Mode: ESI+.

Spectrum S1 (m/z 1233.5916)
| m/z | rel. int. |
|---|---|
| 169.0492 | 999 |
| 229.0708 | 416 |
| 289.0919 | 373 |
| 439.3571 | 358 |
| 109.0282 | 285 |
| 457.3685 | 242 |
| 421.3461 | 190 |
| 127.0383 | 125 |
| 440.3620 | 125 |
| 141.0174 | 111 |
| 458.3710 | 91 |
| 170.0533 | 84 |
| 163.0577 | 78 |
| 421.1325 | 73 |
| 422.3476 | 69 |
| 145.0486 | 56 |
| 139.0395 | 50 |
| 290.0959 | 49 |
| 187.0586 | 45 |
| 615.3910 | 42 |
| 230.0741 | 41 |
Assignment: The ion is C59H93O27+. Likely class: Organooxygen compounds. Retention 4.8 min.
Peaks:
109.0282 C6H5O2+
127.0383 C6H7O3+
139.0395 C7H7O3+
141.0174 C6H5O4+
145.0486 C6H9O4+
169.0492 C8H9O4+
229.0708 C10H13O6+
289.0919 C12H17O8+
421.1325 C17H25O12+
421.3461 C30H45O+
439.3571 C30H47O2+

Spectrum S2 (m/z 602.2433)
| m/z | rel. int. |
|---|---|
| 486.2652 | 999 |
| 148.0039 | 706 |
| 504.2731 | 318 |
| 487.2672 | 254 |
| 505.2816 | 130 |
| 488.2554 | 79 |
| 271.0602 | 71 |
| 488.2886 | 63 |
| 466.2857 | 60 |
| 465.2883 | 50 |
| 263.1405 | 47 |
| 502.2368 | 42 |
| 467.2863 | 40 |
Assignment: Level 2: C26H45NO9S2 | [M+Na]+ | CC(CCC(=O)NCCS(=O)(=O)O)C1CCC2C3CCC4CC(OS(=O)(=O)O)CCC4(C)C3CC(O)C12C The isomer CC(CCC(=O)NCCS(=O)(=O)O)C1CCC2C3C(O)CC4CC(OS(=O)(=O)O)CCC4(C)C3CCC12C fits about as well. Retention 4.4 min.
Peaks:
148.0039 C2H7NNaO3S+
486.2652 C22H41NNaO9+
504.2731 C26H43NNaO5S+
505.2816 C25H45O8S+

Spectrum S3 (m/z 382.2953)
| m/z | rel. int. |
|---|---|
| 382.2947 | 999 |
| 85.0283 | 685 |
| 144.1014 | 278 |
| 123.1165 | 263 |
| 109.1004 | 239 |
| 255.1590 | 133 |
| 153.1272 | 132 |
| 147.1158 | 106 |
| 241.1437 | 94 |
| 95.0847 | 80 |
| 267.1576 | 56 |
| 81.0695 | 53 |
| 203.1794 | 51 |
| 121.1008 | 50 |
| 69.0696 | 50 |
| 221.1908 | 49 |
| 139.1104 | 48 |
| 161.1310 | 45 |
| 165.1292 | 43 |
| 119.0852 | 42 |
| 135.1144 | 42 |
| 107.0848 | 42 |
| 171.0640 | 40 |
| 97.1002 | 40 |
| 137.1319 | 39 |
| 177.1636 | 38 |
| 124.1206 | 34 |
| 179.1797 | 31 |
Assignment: The ion is C22H40NO4+. Retention 5.6 min.
Peaks:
69.0696 C5H9+
81.0695 C6H9+
85.0283 C4H5O2+
95.0847 C7H11+
97.1002 C7H13+
107.0848 C8H11+
109.1004 C8H13+
119.0852 C9H11+
121.1008 C9H13+
123.1165 C9H15+
137.1319 C10H17+
139.1104 C9H15O+
144.1014 C7H14NO2+
147.1158 C11H15+
153.1272 C10H17O+
171.0640 C8H11O4+
177.1636 C13H21+
179.1797 C13H23+
203.1794 C15H23+
241.1437 C13H21O4+
255.1590 C14H23O4+
267.1576 C15H23O4+
382.2947 C22H40NO4+ (precursor)

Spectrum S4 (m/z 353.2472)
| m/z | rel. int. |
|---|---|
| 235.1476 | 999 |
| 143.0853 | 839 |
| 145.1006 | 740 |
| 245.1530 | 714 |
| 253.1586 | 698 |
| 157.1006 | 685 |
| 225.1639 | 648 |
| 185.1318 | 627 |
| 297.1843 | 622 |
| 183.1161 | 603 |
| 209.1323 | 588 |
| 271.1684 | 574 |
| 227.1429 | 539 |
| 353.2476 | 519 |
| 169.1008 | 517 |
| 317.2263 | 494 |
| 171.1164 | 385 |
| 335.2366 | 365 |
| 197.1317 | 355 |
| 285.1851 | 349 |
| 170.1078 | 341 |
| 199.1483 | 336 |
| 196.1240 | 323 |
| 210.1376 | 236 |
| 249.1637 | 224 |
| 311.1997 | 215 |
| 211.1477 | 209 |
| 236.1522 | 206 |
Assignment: The ion is C24H33O2+. May be an in-source fragment. Retention 5.0 min.
Peaks:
143.0853 C11H11+
145.1006 C11H13+
157.1006 C12H13+
169.1008 C13H13+
170.1078 C13H14+•
171.1164 C13H15+
183.1161 C14H15+
185.1318 C14H17+
196.1240 C15H16+•
197.1317 C15H17+
199.1483 C15H19+
209.1323 C16H17+
211.1477 C16H19+
225.1639 C17H21+
227.1429 C16H19O+
235.1476 C18H19+
245.1530 C16H21O2+
249.1637 C19H21+
253.1586 C18H21O+
271.1684 C18H23O2+
285.1851 C19H25O2+
297.1843 C20H25O2+
311.1997 C21H27O2+
317.2263 C24H29+
335.2366 C24H31O+
353.2476 C24H33O2+ (precursor)

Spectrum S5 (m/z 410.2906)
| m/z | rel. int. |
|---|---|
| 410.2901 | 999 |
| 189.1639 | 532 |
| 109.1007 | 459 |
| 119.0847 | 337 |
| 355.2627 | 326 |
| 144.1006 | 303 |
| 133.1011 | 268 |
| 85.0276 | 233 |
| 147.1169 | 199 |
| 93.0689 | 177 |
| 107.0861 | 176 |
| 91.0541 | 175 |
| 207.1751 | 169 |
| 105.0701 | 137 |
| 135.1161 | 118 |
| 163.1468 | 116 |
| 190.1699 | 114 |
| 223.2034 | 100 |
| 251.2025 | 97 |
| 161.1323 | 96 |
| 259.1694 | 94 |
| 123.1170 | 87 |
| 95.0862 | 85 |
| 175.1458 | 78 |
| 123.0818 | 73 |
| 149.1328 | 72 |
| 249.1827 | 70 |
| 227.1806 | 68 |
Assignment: [M+H]+ of CAR 16:3;O, C23H39NO5 (rule-based lipid annotation). Retention 5.5 min.
Peaks:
85.0276 C4H5O2+
91.0541 C7H7+
93.0689 C7H9+
95.0862 C7H11+
105.0701 C8H9+
107.0861 C8H11+
109.1007 C8H13+
119.0847 C9H11+
123.1170 C9H15+
133.1011 C10H13+
135.1161 C10H15+
144.1006 C7H14NO2+
147.1169 C11H15+
149.1328 C11H17+
161.1323 C12H17+
163.1468 C12H19+
189.1639 C14H21+
410.2901 C23H40NO5+ (precursor)

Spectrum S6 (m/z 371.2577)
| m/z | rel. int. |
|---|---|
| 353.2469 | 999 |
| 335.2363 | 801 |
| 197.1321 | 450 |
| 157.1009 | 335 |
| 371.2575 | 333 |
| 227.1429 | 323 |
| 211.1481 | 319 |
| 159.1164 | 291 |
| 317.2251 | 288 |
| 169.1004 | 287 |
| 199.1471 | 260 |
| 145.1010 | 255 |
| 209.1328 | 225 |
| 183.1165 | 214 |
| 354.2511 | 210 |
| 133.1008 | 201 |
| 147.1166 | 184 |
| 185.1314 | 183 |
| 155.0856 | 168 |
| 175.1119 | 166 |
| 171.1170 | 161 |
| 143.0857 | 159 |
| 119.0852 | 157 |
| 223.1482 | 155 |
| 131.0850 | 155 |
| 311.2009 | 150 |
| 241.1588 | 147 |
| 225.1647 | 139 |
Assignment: The ion is C24H35O3+. Likely class: Steroids and steroid derivatives. May be an in-source fragment. Retention 5.0 min.
Peaks:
119.0852 C9H11+
131.0850 C10H11+
133.1008 C10H13+
143.0857 C11H11+
145.1010 C11H13+
147.1166 C11H15+
155.0856 C12H11+
157.1009 C12H13+
159.1164 C12H15+
169.1004 C13H13+
171.1170 C13H15+
175.1119 C12H15O+
183.1165 C14H15+
185.1314 C14H17+
197.1321 C15H17+
199.1471 C15H19+
209.1328 C16H17+
211.1481 C16H19+
223.1482 C17H19+
227.1429 C16H19O+
241.1588 C17H21O+
311.2009 C21H27O2+
317.2251 C24H29+
335.2363 C24H31O+
353.2469 C24H33O2+
371.2575 C24H35O3+ (precursor)

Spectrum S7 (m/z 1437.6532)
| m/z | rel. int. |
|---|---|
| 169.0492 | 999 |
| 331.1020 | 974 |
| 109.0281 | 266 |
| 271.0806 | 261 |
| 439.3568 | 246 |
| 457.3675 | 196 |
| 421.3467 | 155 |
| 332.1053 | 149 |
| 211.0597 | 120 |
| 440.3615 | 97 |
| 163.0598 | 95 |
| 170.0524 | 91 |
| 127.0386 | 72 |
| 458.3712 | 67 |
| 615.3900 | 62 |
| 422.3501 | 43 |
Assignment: C67H104O33, [M+H]+: soyasaponin Ab or an isomer (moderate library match). CC(=O)OCC1OC(OC2C(O)COC(OC3C(O)C(C)(C)CC4C5=CCC6C7(C)CCC(OC8OC(C(=O)O)C(O)C(O)C8OC8OC(CO)C(O)C(O)C8OC8OC(CO)C(O)C(O)C8O)C(C)(CO)C7CCC6(C)C5(C)CCC43C)C2O)C(OC(C)=O)C(OC(C)=O)C1OC(C)=O. Belongs to Lipids and lipid-like molecules > Prenol lipids. Retention 4.9 min.

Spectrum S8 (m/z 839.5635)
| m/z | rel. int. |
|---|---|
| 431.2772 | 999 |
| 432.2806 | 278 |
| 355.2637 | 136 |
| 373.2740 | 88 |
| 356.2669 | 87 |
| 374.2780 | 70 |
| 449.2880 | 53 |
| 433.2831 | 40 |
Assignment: The ion is C48H80NaO10+. Retention 5.3 min.
Peaks:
373.2740 C24H37O3+

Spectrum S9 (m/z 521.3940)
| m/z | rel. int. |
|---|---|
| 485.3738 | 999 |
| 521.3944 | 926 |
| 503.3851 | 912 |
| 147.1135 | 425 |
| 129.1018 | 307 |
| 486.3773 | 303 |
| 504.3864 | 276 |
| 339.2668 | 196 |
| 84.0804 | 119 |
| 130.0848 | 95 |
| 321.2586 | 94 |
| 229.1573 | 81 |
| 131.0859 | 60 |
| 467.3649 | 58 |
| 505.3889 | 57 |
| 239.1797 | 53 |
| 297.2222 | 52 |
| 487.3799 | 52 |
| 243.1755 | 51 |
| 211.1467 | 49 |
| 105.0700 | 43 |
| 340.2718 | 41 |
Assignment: Level 2: Lys-DCA | C30H52N2O5 | [M+H]+ | CC(CCC(=O)NC(CCCCN)C(=O)O)C1CCC2C3CCC4CC(O)CCC4(C)C3CC(O)C12C The isomer Lys-CDCA (CC(CCC(=O)NC(CCCCN)C(=O)O)C1CCC2C3C(O)CC4CC(O)CCC4(C)C3CCC12C) fits about as well. Retention 4.8 min.
Peaks:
84.0804 C5H10N+
129.1018 C6H13N2O+
131.0859 C10H11+
211.1467 C16H19+
229.1573 C16H21O+
239.1797 C18H23+
485.3738 C30H49N2O3+
503.3851 C30H51N2O4+
521.3944 C30H53N2O5+ (precursor)

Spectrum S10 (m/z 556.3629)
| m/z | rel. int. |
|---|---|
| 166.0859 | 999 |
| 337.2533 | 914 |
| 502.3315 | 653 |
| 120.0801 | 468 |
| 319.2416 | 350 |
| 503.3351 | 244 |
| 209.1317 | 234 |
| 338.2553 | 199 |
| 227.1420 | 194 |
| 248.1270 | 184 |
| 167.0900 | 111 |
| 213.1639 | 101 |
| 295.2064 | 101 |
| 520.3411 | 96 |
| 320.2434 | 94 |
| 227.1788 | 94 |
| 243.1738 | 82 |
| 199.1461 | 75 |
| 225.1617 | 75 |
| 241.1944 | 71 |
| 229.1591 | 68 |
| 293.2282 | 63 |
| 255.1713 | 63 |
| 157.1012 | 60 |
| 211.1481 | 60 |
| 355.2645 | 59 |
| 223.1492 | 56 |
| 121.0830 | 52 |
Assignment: [M+H]+ of Phe-CA (C33H49NO6); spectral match. CC(CCC(=O)NC(Cc1ccccc1)C(=O)O)C1CCC2C3C(O)CC4CC(O)CCC4(C)C3CC(O)C12C. Retention 5.7 min.
Peaks:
120.0801 C8H10N+ phenylalanine immonium
157.1012 C12H13+
166.0859 C9H12NO2+ from *NC(Cc1ccccc1)C(=O)O
209.1317 C16H17+
211.1481 C16H19+
213.1639 C16H21+
227.1420 C16H19O+
227.1788 C17H23+
229.1591 C16H21O+
241.1944 C18H25+
243.1738 C17H23O+
248.1270 C14H18NO3+ from *C(C)CCC(=O)NC(Cc1ccccc1)C(=O)O
319.2416 C24H31+
502.3315 C33H44NO3+
520.3411 C33H46NO4+

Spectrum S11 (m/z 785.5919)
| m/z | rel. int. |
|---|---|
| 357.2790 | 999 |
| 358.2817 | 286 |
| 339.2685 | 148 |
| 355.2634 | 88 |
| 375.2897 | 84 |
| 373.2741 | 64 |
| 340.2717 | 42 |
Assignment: The ion is C48H81O8+. Likely class: Steroids and steroid derivatives. Retention 5.7 min.
Chance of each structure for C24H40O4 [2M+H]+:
Deoxycholic acid, CC(CCC(=O)O)C1CCC2C3CCC4CC(O)CCC4(C)C3CC(O)C12C 0.30
ChenoDeoxyCholic acid, CC(CCC(=O)O)C1CCC2C3C(O)CC4CC(O)CCC4(C)C3CCC12C 0.13
Hyodeoxycholic acid, CC(CCC(=O)O)C1CCC2C3CC(O)C4CC(O)CCC4(C)C3CCC12C 0.05
CC(CCC(=O)O)C1CCC2C3CCC4CC(O)CCC4(C)C3C(O)CC12C 0.04
1beta,3alpha-Dihydroxy-5beta-cholan-24-oic Acid, CC(CCC(=O)O)C1CCC2C3CCC4CC(O)CC(O)C4(C)C3CCC12C 0.03
other 0.45
Peaks:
339.2685 C24H35O+
355.2634 C24H35O2+
357.2790 C24H37O2+
373.2741 C24H37O3+
375.2897 C24H39O3+

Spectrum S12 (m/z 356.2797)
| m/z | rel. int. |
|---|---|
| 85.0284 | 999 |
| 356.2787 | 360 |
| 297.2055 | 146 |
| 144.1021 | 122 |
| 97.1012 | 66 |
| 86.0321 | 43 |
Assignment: [M+H]+ of CAR 13:1, C20H37NO4 (rule-based lipid annotation). Retention 5.6 min.
Peaks:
85.0284 C4H5O2+
97.1012 C7H13+
144.1021 C7H14NO2+
297.2055 C17H29O4+
356.2787 C20H38NO4+ (precursor)

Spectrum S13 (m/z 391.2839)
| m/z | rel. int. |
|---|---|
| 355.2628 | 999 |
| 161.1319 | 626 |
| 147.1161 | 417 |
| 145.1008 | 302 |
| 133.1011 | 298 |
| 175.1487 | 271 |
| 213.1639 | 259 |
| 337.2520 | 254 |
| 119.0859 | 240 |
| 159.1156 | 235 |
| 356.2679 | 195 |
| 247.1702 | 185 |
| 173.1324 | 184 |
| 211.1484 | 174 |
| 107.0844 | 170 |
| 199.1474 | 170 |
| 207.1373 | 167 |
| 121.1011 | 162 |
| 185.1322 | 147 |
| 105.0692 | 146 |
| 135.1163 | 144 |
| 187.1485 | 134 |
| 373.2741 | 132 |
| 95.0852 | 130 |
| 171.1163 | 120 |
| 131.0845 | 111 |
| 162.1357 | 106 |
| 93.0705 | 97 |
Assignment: C24H39O4+; most likely C24H38O4 as [M+H]+. No structure assigned. Likely class: Steroids and steroid derivatives. Retention 4.9 min.
Chance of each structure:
CC(CCC(=O)O)C1CCC2C3CC(=O)C4CC(O)CCC4(C)C3CCC12C as [M+H]+ 0.16
3beta,7beta-Dihydroxychol-5-en-24-oic Acid, CC(CCC(=O)O)C1CCC2C3C(O)C=C4CC(O)CCC4(C)C3CCC12C as [M+H]+ 0.06
Muricholic acid, CC(CCC(=O)O)C1CCC2C3C(O)C(O)C4CC(O)CCC4(C)C3CCC12C as [M+H-H2O]+ 0.04
12alpha-hydroxy-3-oxo-5beta-cholan-24-oate, CC(CCC(=O)O)C1CCC2C3CCC4CC(=O)CCC4(C)C3CC(O)C12C as [M+H]+ 0.04
other 0.70
Peaks:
93.0705 C7H9+
95.0852 C7H11+
105.0692 C8H9+
107.0844 C8H11+
119.0859 C9H11+
121.1011 C9H13+
131.0845 C10H11+
133.1011 C10H13+
135.1163 C10H15+
145.1008 C11H13+
147.1161 C11H15+
159.1156 C12H15+
161.1319 C12H17+
171.1163 C13H15+
173.1324 C13H17+
175.1487 C13H19+
185.1322 C14H17+
187.1485 C14H19+
199.1474 C15H19+
207.1373 C13H19O2+
211.1484 C16H19+
213.1639 C16H21+
337.2520 C24H33O+
355.2628 C24H35O2+
373.2741 C24H37O3+

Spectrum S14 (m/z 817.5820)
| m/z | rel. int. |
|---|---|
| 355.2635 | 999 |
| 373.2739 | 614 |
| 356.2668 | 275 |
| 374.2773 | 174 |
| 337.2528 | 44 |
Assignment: The ion is C48H81O10+. Likely class: Steroids and steroid derivatives. Retention 5.3 min.
Peaks:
337.2528 C24H33O+
355.2635 C24H35O2+
373.2739 C24H37O3+

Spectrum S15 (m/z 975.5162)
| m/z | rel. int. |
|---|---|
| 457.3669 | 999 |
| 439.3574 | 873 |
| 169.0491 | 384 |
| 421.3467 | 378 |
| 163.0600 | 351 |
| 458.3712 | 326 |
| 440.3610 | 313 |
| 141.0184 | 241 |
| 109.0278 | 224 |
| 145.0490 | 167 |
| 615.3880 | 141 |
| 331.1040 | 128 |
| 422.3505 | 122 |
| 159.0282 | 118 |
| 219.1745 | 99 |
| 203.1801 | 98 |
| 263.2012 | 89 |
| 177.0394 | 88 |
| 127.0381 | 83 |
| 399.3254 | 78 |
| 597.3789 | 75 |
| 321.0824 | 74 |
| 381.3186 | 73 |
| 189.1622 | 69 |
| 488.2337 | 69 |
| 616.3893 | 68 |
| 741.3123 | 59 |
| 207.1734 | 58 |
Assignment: C48H79O20+; most likely C48H78O20 as [M+H]+. No structure assigned. Retention 4.9 min.
Peaks:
109.0278 C6H5O2+
127.0381 C6H7O3+
141.0184 C6H5O4+
145.0490 C6H9O4+
159.0282 C6H7O5+
163.0600 C6H11O5+
169.0491 C8H9O4+
177.0394 C6H9O6+
207.1734 C14H23O+
219.1745 C15H23O+
399.3254 C27H43O2+
421.3467 C30H45O+
439.3574 C30H47O2+
457.3669 C30H49O3+
597.3789 C36H53O7+
615.3880 C36H55O8+

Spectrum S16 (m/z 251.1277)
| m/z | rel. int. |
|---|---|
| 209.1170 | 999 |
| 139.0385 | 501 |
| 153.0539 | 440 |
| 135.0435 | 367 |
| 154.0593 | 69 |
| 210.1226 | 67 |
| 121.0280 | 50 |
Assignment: C14H19O4+; most likely C14H18O4 as [M+H]+. No structure assigned. Retention 5.5 min.
Peaks:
121.0280 C7H5O2+
135.0435 C8H7O2+
139.0385 C7H7O3+
153.0539 C8H9O3+
209.1170 C12H17O3+

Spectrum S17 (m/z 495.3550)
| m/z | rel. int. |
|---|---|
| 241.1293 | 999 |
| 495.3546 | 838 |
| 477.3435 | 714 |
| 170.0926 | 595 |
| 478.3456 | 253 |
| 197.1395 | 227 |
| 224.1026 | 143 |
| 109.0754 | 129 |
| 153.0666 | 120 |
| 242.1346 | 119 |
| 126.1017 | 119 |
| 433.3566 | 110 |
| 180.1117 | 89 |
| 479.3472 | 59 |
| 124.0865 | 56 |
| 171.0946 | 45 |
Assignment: C26H47N4O5+; most likely C26H46N4O5 as [M+H]+. No structure assigned. Retention 4.9 min.
Chance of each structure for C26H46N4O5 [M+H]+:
CCCCCCCCCCCCCC(O)CC(=O)NCCC(=O)NC(Cc1cncn1C)C(=O)O (in silico) 0.06
Cn1cncc1CC(NC(=O)CCNC(=O)CCCCCCCCCCCCCCCO)C(=O)O (in silico) 0.04
other 0.90
Peaks:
109.0754 C6H9N2+
124.0865 C6H10N3+
126.1017 C6H12N3+
170.0926 C7H12N3O2+
180.1117 C9H14N3O+
197.1395 C9H17N4O+
224.1026 C10H14N3O3+
241.1293 C10H17N4O3+
477.3435 C26H45N4O4+
495.3546 C26H47N4O5+ (precursor)

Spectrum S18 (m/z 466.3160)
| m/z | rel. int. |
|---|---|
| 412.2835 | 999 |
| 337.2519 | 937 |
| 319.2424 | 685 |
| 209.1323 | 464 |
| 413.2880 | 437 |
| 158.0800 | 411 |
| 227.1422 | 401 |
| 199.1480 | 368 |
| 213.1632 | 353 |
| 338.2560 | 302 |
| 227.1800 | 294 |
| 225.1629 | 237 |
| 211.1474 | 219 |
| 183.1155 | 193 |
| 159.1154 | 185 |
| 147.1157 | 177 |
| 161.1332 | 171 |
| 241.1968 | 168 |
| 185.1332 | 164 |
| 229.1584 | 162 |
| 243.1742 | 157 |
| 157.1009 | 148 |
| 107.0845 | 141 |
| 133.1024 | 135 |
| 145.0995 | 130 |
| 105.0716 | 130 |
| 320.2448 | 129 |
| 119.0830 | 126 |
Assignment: C26H43NO6, seen as [M+H]+. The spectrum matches glycocholic acid, C(=O)(CCC(C)C1CCC2C3C(O)CC4CC(O)CCC4(C)C3CC(O)C12C)NCC(=O)O (MSI level 2). (Lipids and lipid-like molecules > Steroids and steroid derivatives). Retention 4.9 min.
Peaks:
107.0845 C8H11+
147.1157 C11H15+
157.1009 C12H13+
158.0800 C7H12NO3+ from *C(C)CCC(=O)NCC(=O)O
183.1155 C14H15+
199.1480 C15H19+
209.1323 C16H17+
211.1474 C16H19+
213.1632 C16H21+
225.1629 C17H21+
227.1422 C16H19O+
229.1584 C16H21O+
243.1742 C17H23O+
319.2424 C24H31+
337.2519 C24H33O+
412.2835 C26H38NO3+

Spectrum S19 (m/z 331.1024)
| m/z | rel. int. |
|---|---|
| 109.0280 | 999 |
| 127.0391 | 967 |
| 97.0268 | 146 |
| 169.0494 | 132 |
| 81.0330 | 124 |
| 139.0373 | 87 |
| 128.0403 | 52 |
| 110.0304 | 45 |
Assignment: The ion is C14H19O9+. Retention 4.9 min.
Chance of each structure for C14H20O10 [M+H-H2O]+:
CC(=O)OCC1OC(O)C(OC(C)=O)C(OC(C)=O)C1OC(C)=O 0.18
other 0.82
Peaks:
81.0330 C5H5O+
109.0280 C6H5O2+
127.0391 C6H7O3+
169.0494 C8H9O4+

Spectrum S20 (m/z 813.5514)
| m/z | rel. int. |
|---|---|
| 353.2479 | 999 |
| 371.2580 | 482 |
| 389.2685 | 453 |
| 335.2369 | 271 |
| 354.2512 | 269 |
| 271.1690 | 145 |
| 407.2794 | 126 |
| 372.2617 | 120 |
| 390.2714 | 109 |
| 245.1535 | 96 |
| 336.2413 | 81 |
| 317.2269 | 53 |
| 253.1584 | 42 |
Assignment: The ion is C48H77O10+. Retention 5.0 min.
Peaks:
245.1535 C16H21O2+
253.1584 C18H21O+
271.1690 C18H23O2+
317.2269 C24H29+
335.2369 C24H31O+
353.2479 C24H33O2+
371.2580 C24H35O3+
389.2685 C24H37O4+
407.2794 C24H39O5+

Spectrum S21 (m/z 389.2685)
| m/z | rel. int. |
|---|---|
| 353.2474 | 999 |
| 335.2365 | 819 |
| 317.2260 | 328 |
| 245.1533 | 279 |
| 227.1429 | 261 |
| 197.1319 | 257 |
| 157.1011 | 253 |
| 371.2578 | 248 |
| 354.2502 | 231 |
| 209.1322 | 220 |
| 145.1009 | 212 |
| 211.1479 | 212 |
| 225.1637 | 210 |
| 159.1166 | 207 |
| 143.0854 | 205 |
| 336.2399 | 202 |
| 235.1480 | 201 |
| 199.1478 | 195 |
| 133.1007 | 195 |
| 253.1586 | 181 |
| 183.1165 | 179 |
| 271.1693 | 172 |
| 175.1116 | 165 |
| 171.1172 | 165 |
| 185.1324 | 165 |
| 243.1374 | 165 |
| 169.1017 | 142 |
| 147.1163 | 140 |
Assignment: The ion is C24H37O4+. Likely class: Steroids and steroid derivatives. Retention 5.0 min.
Peaks:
133.1007 C10H13+
143.0854 C11H11+
145.1009 C11H13+
147.1163 C11H15+
157.1011 C12H13+
159.1166 C12H15+
169.1017 C13H13+
171.1172 C13H15+
175.1116 C12H15O+
183.1165 C14H15+
185.1324 C14H17+
197.1319 C15H17+
199.1478 C15H19+
209.1322 C16H17+
211.1479 C16H19+
225.1637 C17H21+
227.1429 C16H19O+
243.1374 C16H19O2+
245.1533 C16H21O2+
271.1693 C18H23O2+
317.2260 C24H29+
335.2365 C24H31O+
353.2474 C24H33O2+
371.2578 C24H35O3+

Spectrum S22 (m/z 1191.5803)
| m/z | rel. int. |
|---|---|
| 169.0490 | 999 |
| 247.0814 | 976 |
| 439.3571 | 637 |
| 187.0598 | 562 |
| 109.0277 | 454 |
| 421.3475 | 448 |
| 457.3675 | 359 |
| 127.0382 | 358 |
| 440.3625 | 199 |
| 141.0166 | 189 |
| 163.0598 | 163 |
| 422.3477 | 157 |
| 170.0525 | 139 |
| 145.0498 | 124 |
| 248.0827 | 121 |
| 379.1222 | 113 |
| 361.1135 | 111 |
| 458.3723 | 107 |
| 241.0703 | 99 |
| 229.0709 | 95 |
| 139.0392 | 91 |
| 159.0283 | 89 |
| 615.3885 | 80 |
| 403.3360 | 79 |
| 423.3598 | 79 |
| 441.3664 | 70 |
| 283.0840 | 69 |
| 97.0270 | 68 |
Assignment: The ion is C57H91O26+. Likely class: Organooxygen compounds. Retention 4.5 min.
Peaks:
109.0277 C6H5O2+
127.0382 C6H7O3+
139.0392 C7H7O3+
145.0498 C6H9O4+
159.0283 C6H7O5+
163.0598 C6H11O5+
169.0490 C8H9O4+
187.0598 C8H11O5+
229.0709 C10H13O6+
241.0703 C11H13O6+
247.0814 C10H15O7+
361.1135 C15H21O10+
379.1222 C15H23O11+
403.3360 C30H43+
423.3598 C30H47O+
439.3571 C30H47O2+
457.3675 C30H49O3+

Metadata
Organism: Acinonyx jubatus
Mass spectrometer: maXis
Preparation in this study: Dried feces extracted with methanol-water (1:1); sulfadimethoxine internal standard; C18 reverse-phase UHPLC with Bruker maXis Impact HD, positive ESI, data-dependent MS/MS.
Run details: health: healthy; method: C18 positive ESI maXis; material: feces
Study: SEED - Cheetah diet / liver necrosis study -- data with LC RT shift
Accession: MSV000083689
